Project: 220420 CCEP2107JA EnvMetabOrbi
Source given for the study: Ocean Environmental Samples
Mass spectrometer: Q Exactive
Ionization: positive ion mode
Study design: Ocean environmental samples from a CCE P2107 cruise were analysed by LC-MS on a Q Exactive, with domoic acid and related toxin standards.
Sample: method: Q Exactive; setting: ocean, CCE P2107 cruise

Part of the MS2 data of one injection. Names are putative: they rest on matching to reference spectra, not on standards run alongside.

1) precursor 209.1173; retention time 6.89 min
91.0544:6[C7H7+] 93.0700:14[C7H9+] 105.0700:6[C8H9+] 107.0856:13[C8H11+] 121.0649:13[C8H9O+ (C4H8O2 lost)] 121.1013:18[C9H13+ (C3H4O3 lost)] 131.0856:25[C10H11+ (C2H6O3 lost)] 135.0805:31[C9H11O+ (C3H6O2 lost)] 145.1014:9[C11H13+ (CH2O2 + H2O lost)] 149.0963:100[C10H13O+ (C2H4O2 lost)] 163.1119:10[C11H15O+ (CH2O2 lost)] 177.0912:34[C11H13O2+ (CH4O lost)] 191.1067:9[C12H15O2+ (H2O lost)] 209.1171:35[C12H17O3+ (precursor)]
Annotation: Composition C12H17O3+; not identified further. Estimated probability 1.00.

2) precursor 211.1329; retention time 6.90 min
81.0700:7[C6H9+] 91.0542:12[C7H7+] 93.0699:13[C7H9+] 105.0698:14[C8H9+] 109.0648:12[C7H9O+] 131.0855:7[C10H11+ (C2H8O3 lost)] 133.1011:100 137.0596:9[C8H9O2+ (C4H10O lost)] 147.1167:25[C11H15+ (CH2O2 + H2O lost)] 151.1116:68[C10H15O+ (piece *C1CCC(=O)C1CC=CCC)] 155.0701:20[C8H11O3+ (piece *CC1C(=O)CCC1CC(=O)O)] 175.1117:10[C12H15O+ (2 H2O lost)] 193.1222:22[C12H17O2+ (H2O lost)] 211.1327:14[C12H19O3+ (precursor)]
Annotation: C12H18O3, seen as [M+H]+. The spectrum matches Jasmonic acid, C1CC(CC(=O)O)C(CC=CCC)C1=O (MSI level 2).

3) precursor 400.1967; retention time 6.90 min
245.1174:45 259.1331:44[C16H19O3+] 273.1122:41[C16H17O4+] 287.1279:55[C17H19O4+] 291.1226:37[C16H19O5+] 305.1385:83[C17H21O5+ (C2H9NO3 lost)] 319.1543:47[C18H23O5+ (CH7NO3 lost)] 323.1490:40[C17H23O6+ (C2H7NO2 lost)] 333.1333:71[C18H21O6+ (CH9NO2 lost)] 337.1647:53[C18H25O6+ (CH5NO2 lost)] 347.1487:37[C19H23O6+ (2 H2O + NH3 lost)] 351.1439:85[C18H23O7+ (CH7NO lost)] 365.1595:100[C19H25O7+ (H2O + NH3 lost)] 383.1701:50[C19H27O8+ (NH3 lost)]
Annotation: Likely formula C19H26O8 ([M+NH4]+, ion C19H30NO8+). Estimated probability 0.97.

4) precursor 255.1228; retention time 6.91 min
93.0700:6[C7H9+] 107.0856:6[C8H11+] 121.0648:8[C8H9O+] 135.0806:26[C9H11O+] 149.0964:21[C10H13O+] 159.0807:8[C11H11O+ (C2H8O4 lost)] 163.0756:19[C10H11O2+ (C3H8O3 lost)] 177.0912:25[C11H13O2+ (C2H6O3 lost)] 181.0862:26[C10H13O3+ (C3H6O2 lost)] 195.1018:100[C11H15O3+ (C2H4O2 lost)] 205.0861:10[C12H13O3+ (CH6O2 lost)] 209.1173:24[C12H17O3+ (CH2O2 lost)] 223.0968:53[C12H15O4+ (CH4O lost)] 237.1123:24[C13H17O4+ (H2O lost)]
Annotation: Likely formula C13H18O5 ([M+H]+, ion C13H19O5+). Estimated probability 0.89.

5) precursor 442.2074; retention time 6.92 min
99.0442:33[C5H7O2+] 117.0911:100[C6H13O2+] 175.1330:41[C9H19O3+] 287.1278:26 301.1438:29[C18H21O4+] 329.1385:37[C19H21O5+] 333.1332:26[C18H21O6+] 347.1490:46[C19H23O6+ (C2H9NO3 lost)] 361.1646:29[C20H25O6+ (CH7NO3 lost)] 375.1437:46[C20H23O7+ (CH9NO2 lost)] 379.1752:30[C20H27O7+ (CH5NO2 lost)] 393.1540:50[C20H25O8+ (CH7NO lost)] 407.1696:56[C21H27O8+ (H2O + NH3 lost)] 425.1801:32[C21H29O9+ (NH3 lost)]
Annotation: Likely formula C21H28O9 ([M+NH4]+, ion C21H32NO9+). Estimated probability 0.95.

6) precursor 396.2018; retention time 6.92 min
127.0391:25[C6H7O3+] 241.1226:21 255.1375:30[C17H19O2+] 273.1480:24[C17H21O3+] 283.1325:28[C18H19O3+] 301.1431:42[C18H21O4+ (C2H9NO3 lost)] 315.1586:49[C19H23O4+ (CH7NO3 lost)] 319.1540:28[C18H23O5+ (C2H7NO2 lost)] 329.1381:33[C19H21O5+ (CH9NO2 lost)] 333.1693:43[C19H25O5+ (CH5NO2 lost)] 343.1534:43[C20H23O5+ (2 H2O + NH3 lost)] 347.1485:40[C19H23O6+ (CH7NO lost)] 361.1640:100[C20H25O6+ (H2O + NH3 lost)] 379.1747:82[C20H27O7+ (NH3 lost)]
Annotation: Likely formula C20H26O7 ([M+NH4]+, ion C20H30NO7+). Estimated probability 0.97.

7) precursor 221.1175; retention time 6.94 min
91.0543:3[C7H7+] 105.0700:10[C8H9+] 119.0856:22[C9H11+] 133.1012:3 143.0856:6[C11H11+ (C2H6O3 lost)] 147.0805:80[C10H11O+ (C3H6O2 lost)] 161.0962:35[C11H13O+ (C2H4O2 lost)] 179.1067:6[C11H15O2+ (C2H2O lost)] 189.0910:12[C12H13O2+ (CH4O lost)] 221.1174:100[C13H17O3+ (precursor)]
Annotation: Composition C13H17O3+; not identified further. Estimated probability 1.00.

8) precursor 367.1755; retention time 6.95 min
109.0649:5[C7H9O+] 133.0649:7[C9H9O+] 161.0599:13[C10H9O2+] 169.0862:16[C9H13O3+] 181.0861:5[C10H13O3+] 193.0861:100[C11H13O3+] 239.1070:7[C16H15O2+] 243.1018:14 257.1175:8[C16H17O3+] 275.1285:6[C16H19O4+ (C3H8O3 lost)] 285.1125:16[C17H17O4+ (C2H10O3 lost)] 299.1281:12[C18H19O4+ (CH8O3 lost)] 317.1388:13[C18H21O5+ (CH6O2 lost)] 349.1643:7[C19H25O6+ (H2O lost)]
Annotation: Composition C19H27O7+; not identified further. Estimated probability 1.00.

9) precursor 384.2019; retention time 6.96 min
161.0599:9[C10H9O2+] 169.0862:15[C9H13O3+] 181.0861:6[C10H13O3+] 193.0861:100[C11H13O3+] 243.1016:11 257.1172:8[C16H17O3+] 275.1278:6[C16H19O4+] 285.1128:14[C17H17O4+ (C2H13NO3 lost)] 299.1281:11[C18H19O4+ (CH11NO3 lost)] 317.1384:19[C18H21O5+ (CH9NO2 lost)] 331.1537:6[C19H23O5+ (2 H2O + NH3 lost)] 335.1490:7[C18H23O6+ (CH7NO lost)] 349.1649:31[C19H25O6+ (H2O + NH3 lost)] 367.1751:6[C19H27O7+ (NH3 lost)]
Annotation: Likely formula C19H26O7 ([M+NH4]+, ion C19H30NO7+). Estimated probability 0.99.

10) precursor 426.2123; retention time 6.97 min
271.1329:38 285.1488:43[C18H21O3+] 299.1279:31[C18H19O4+] 313.1438:50[C19H21O4+] 317.1387:31[C18H21O5+] 331.1543:63[C19H23O5+ (C2H9NO3 lost)] 345.1699:55[C20H25O5+ (CH7NO3 lost)] 349.1650:33[C19H25O6+ (C2H7NO2 lost)] 359.1492:59[C20H23O6+ (CH9NO2 lost)] 363.1805:48[C20H27O6+ (CH5NO2 lost)] 373.1647:49[C21H25O6+ (2 H2O + NH3 lost)] 377.1599:70[C20H25O7+ (CH7NO lost)] 391.1754:100[C21H27O7+ (H2O + NH3 lost)] 409.1862:63[C21H29O8+ (NH3 lost)]
Annotation: Likely formula C21H28O8 ([M+NH4]+, ion C21H32NO8+). Estimated probability 0.98.

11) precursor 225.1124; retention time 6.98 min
91.0543:7[C7H7+] 93.0700:9[C7H9+] 105.0700:11[C8H9+] 109.0649:7[C7H9O+] 109.1013:37[C8H13+] 119.0856:7[C9H11+] 133.1012:33 137.0962:19[C9H13O+ (C3H4O3 lost)] 147.1169:31[C11H15+ (CH2O4 lost)] 149.0962:5[C10H13O+ (C2H4O3 lost)] 151.1118:35[C10H15O+ (C2H2O3 lost)] 165.0911:100[C10H13O2+ (C2H4O2 lost)] 175.1118:6 207.1380:9
Annotation: Composition C12H17O4+; not identified further. Estimated probability 1.00.

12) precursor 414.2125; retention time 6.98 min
259.1330:37 273.1487:42[C17H21O3+] 287.1280:39[C17H19O4+] 301.1436:61[C18H21O4+] 305.1385:37[C17H21O5+] 319.1544:66[C18H23O5+ (C2H9NO3 lost)] 333.1698:48[C19H25O5+ (CH7NO3 lost)] 347.1490:69[C19H23O6+ (CH9NO2 lost)] 351.1807:40[C19H27O6+ (CH5NO2 lost)] 361.1646:50[C20H25O6+ (2 H2O + NH3 lost)] 365.1218:38 365.1601:73[C19H25O7+ (CH7NO lost)] 379.1750:100[C20H27O7+ (H2O + NH3 lost)] 397.1863:43[C20H29O8+ (NH3 lost)]
Annotation: Likely formula C20H28O8 ([M+NH4]+, ion C20H32NO8+). Estimated probability 0.99.
